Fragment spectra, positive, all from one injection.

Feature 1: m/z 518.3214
strong (>30%): 104.1070 [C5H14NO+] 459.2483 [C21H41NaO7P+ loss of C3H9N]
medium (5-30%): 86.0965 [C5H12N+] 146.9817 [C2H5NaO4P+] 313.2733 [C19H37O3+] 518.3203 [precursor]
weak (<5%): 460.2538
Result: [M+Na]+ of LPC 16:0, C24H50NO7P; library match, given at the level the spectrum supports. (lysophosphatidylcholine). Eluted at 380 s.

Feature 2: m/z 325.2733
strong (>30%): 67.0545 [C5H7+] 69.0702 [C5H9+] 81.0701 [C6H9+] 95.0857 [C7H11+] 107.0854 [C8H11+] 109.1013 [C8H13+] 121.1012 [C9H13+] 135.1170 [C10H15+] 289.2511 307.2627 [C20H35O2+ loss of H2O]
Result: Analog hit: FA 16:1 | [M+H-H2O]+ | delta +88.0524 | +C4H8O2. Ion formula C20H37O3+. The link is tentative. Eluted at 380 s.

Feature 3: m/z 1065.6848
strong (>30%): 104.1070 [C5H14NO+]
medium (5-30%): 86.0967 [C5H12N+] 146.9822 [C2H5NaO4P+] 485.2642 544.3400
Result: Ion formula C52H104N2NaO14P2+; adduct and structure open. Class: Glycerophospholipids. Eluted at 386 s.

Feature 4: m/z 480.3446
strong (>30%): 86.0965 [C5H12N+] 104.1070 [C5H14NO+] 124.9997 [C2H6O4P+] 184.0734 [C5H15NO4P+] 339.2888 [C21H39O3+] 480.3460 [precursor]
medium (5-30%): 60.0812 [C3H10N+] 62.0604 [C2H8NO+] 181.0259 [C5H10O5P+] 240.0996 [C8H19NO5P+]
Result: Likely formula C24H50NO6P ([M+H]+, ion C24H51NO6P+). Class: Glycerophospholipids. Eluted at 387 s.

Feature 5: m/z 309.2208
strong (>30%): 309.2207 [precursor]
medium (5-30%): 67.0546 [C5H7+] 81.0701 [C6H9+] 95.0856 [C7H11+] 97.1012 [C7H13+] 109.1013 [C8H13+] 121.1013 [C9H13+] 249.1640 [C19H21+ loss of C3H8O] 265.1944 [C20H25+ loss of C2H4O] 291.2101 [C22H27+ loss of H2O]
Result: Ion formula probably C22H29O+. Eluted at 395 s.

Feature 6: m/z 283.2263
strong (>30%): 95.0492 [C6H7O+]
medium (5-30%): 57.0703 [C4H9+] 69.0702 [C5H9+] 81.0700 [C6H9+] 83.0857 [C6H11+] 95.0857 [C7H11+] 97.1012 [C7H13+] 109.1011 [C8H13+] 121.1012 [C9H13+] 207.1743
Result: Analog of FA 16:1; mass difference +27.9949, +CO. Formula C17H30O3, [M+H]+. Treat the relationship as a lead only. Eluted at 400 s.

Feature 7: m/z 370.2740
strong (>30%): 370.2740 [precursor]
medium (5-30%): 67.0547 [C5H7+] 69.0701 [C5H9+] 81.0700 [C6H9+] 84.9597 95.0855 [C7H11+] 109.1010 [C8H13+] 329.2082 335.2937 347.2121
Result: Ion formula C24H36NO2+; adduct and structure open. Another ion of the same compound would help confirm this. Eluted at 404 s.

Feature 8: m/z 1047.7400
strong (>30%): 104.1070 [C5H14NO+] 184.0734 [C5H15NO4P+] 524.3724
medium (5-30%): 86.0965 [C5H12N+] 506.3612
Result: Ion formula C52H109N2O14P2+; adduct and structure open. Class: Glycerophospholipids. Eluted at 414 s.

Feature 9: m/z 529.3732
strong (>30%): 71.0858 [C5H11+] 89.0598 121.0648 [C8H9O+] 133.0859
medium (5-30%): 57.0704 [C4H9+] 85.1012 [C6H13+] 147.0804 [C10H11O+] 165.0910 [C10H13O2+] 247.2057 [C17H27O+] 291.2314 [C19H31O2+]
Result: Likely formula C29H52O8 ([M+H]+, ion C29H53O8+). Class: Phenol ethers. Eluted at 417 s.
Candidates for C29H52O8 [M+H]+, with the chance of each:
- CCCCCCCCCc1ccc(OCCOCCOCCOCCOCCOCCOCCO)cc1: 43%
- CCCCCCC(C)(C)c1ccc(OCCOCCOCCOCCOCCOCCOCCO)cc1: 5%
- CCCCCCCCCc1ccccc1OCCOCCOCCOCCOCCOCCOCCO: 3%
- none of these: 49%

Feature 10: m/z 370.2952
strong (>30%): 71.0858 [C5H11+] 85.1013 [C6H13+] 89.0598 121.0648 [C8H9O+] 165.0911 [C10H13O2+] 227.1280 [C12H19O4+]
medium (5-30%): 57.0704 [C4H9+] 93.0700 [C7H9+] 133.0858 329.2086
Result: Likely formula C21H36O4 ([M+NH4]+, ion C21H40NO4+). Class: Phenol ethers. Eluted at 419 s.
Candidates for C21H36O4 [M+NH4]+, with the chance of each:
- CCCCCCC(C)(C)c1ccc(OCCOCCOCCO)cc1: 29%
- none of these: 71%

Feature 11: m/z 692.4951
strong (>30%): 89.0598 [C4H9O2+] 133.0859 [C6H13O3+]
medium (5-30%): 57.0704 [C4H9+] 71.0859 [C5H11+] 85.1013 [C6H13+] 87.0441 [C4H7O2+] 121.0648 [C8H9O+] 177.1122 [C8H17O4+] 261.2208 305.2466 [C20H33O2+]
Result: Level 3: related to the [M+NH4]+ ion of Nonoxynol-9, CCCCCCCCCc1ccc(OCCOCCOCCOCCOCCOCCOCCOCCOCCO)cc1, with +C3H6O (+58.0419 Da). Formula C36H66O11, [M+NH4]+. The link is tentative. Eluted at 425 s.

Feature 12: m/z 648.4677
strong (>30%): 89.0598 133.0859
medium (5-30%): 57.0704 [C4H9+] 71.0858 [C5H11+] 85.1014 [C6H13+] 87.0442 [C4H7O2+] 121.0648 [C8H9O+] 177.1125 261.2213 [C18H29O+] 305.2470 [C20H33O2+]
Result: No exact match. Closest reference: Nonoxynol-9, CCCCCCCCCc1ccc(OCCOCCOCCOCCOCCOCCOCCOCCOCCO)cc1 ([M+NH4]+ 634.4525), shifted by +14.0157 (+CH2). That gives C34H62O10 ([M+NH4]+). Likely change: one more CH2 (methylated form or homolog). The link is tentative. Eluted at 426 s.

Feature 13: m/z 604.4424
strong (>30%): 89.0598 133.0859
medium (5-30%): 57.0704 [C4H9+] 71.0859 [C5H11+] 85.1013 [C6H13+] 87.0442 [C4H7O2+] 121.0647 [C8H9O+] 177.1121 261.2213 [C18H29O+] 305.2468 [C20H33O2+]
Result: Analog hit: Nonoxynol-9 | CCCCCCCCCc1ccc(OCCOCCOCCOCCOCCOCCOCCOCCOCCO)cc1 | [M+NH4]+ | delta -30.0106 | -CH2O. That gives C32H58O9 ([M+NH4]+). Treat the relationship as a lead only. Eluted at 428 s.

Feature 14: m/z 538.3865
strong (>30%): 104.1070 [C5H14NO+] 184.0733 [C5H15NO4P+]
medium (5-30%): 60.0812 [C3H10N+] 86.0965 [C5H12N+] 89.0598 538.3843 [precursor]
weak (<5%): 124.9996
Result: lysophosphatidylcholine; LPC 19:0; C27H56NO7P; [M+H]+. Eluted at 430 s.

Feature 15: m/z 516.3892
strong (>30%): 89.0597 121.0647 [C8H9O+] 133.0859 165.0909 [C10H13O2+] 210.2216 [C14H28N+] 359.2066 [C18H31O7+]
medium (5-30%): 71.0857 [C5H11+] 85.1013 [C6H13+] 305.2482 323.3055
Result: Ion formula C28H54NO7+; adduct and structure open. Eluted at 432 s.

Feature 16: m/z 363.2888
strong (>30%): 67.0546 [C5H7+] 81.0700 [C6H9+] 95.0856 [C7H11+] 109.1013 [C8H13+] 111.0440 [C6H7O2+] 321.2396 363.2899 [precursor]
medium (5-30%): 83.0493 [C5H7O+] 93.0701 [C7H9+] 322.2432
Result: Ion formula C23H39O3+; adduct and structure open. Eluted at 435 s.

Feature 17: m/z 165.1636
strong (>30%): 67.0546 [C5H7+ loss of C7H14] 81.0700 [C6H9+ loss of C6H12] 95.0855 [C7H11+ loss of C5H10] 109.1012 [C8H13+ loss of C4H8] 142.9670
medium (5-30%): 83.0605 123.1168 [C9H15+ loss of C3H6] 124.0870 147.1168 148.0868
Result: Ion formula C12H21+; adduct and structure open. Eluted at 438 s.
Candidates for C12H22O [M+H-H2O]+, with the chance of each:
- Geosmin, CC1CCCC2(C)CCCCC12O: 6%
- dodeca-3,5-dien-2-ol, CCCCCCC=CC=CC(C)O: 6%
- CCC=CC=CC(O)CCCCC (in silico): 3%
- none of these: 85%

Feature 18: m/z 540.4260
strong (>30%): 102.0911 [C5H12NO+] 283.2635 [C18H35O2+] 340.3211 [C21H42NO2+] 540.4271 [precursor]
medium (5-30%): 59.0497 [C3H7O+] 81.0700 [C6H9+] 89.0598 123.1167 [C9H15+] 133.0866 184.0732
Result: Ion formula C31H58NO6+; adduct and structure open. Class: Fatty Acyls. Eluted at 440 s.

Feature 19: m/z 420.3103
strong (>30%): 136.0757 [C8H10NO+] 165.0546 [C9H9O3+] 182.0810 [C9H12NO3+] 339.2209
medium (5-30%): 123.0438 [C7H7O2+] 321.2097 337.2061 338.2108 355.2166 356.2194
Result: Tyr-C16:0, C25H41NO4, [M+H]+, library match (level 2). SMILES CCCCCCCCCCCCCCCC(=O)NC(Cc1ccc(O)cc1)C(=O)O Chain, branch and double-bond positions are not determined. Eluted at 443 s.

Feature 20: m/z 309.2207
strong (>30%): 309.2206 [precursor]
medium (5-30%): 81.0700 [C6H9+] 159.0804 [C11H11O+] 268.2632 291.2101 [C22H27+ loss of H2O]
weak (<5%): 69.0702 [C5H9+] 83.0857 [C6H11+] 95.0855 [C7H11+] 109.1011 [C8H13+] 277.2157
Result: Ion formula C22H29O+; adduct and structure open. May be an in-source fragment. Eluted at 443 s.

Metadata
Sample origin: Mus musculus
MS platform: Q Exactive
Study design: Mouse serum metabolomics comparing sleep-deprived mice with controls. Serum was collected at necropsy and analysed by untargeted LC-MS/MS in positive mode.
Extract: methanol-water (4:1)
Treatment: control (no sleep deprivation)
Strain: C57BL/6N
Health: healthy
Material: serum
Method: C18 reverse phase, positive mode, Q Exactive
Data set: ONR Primary - plasma
Accession: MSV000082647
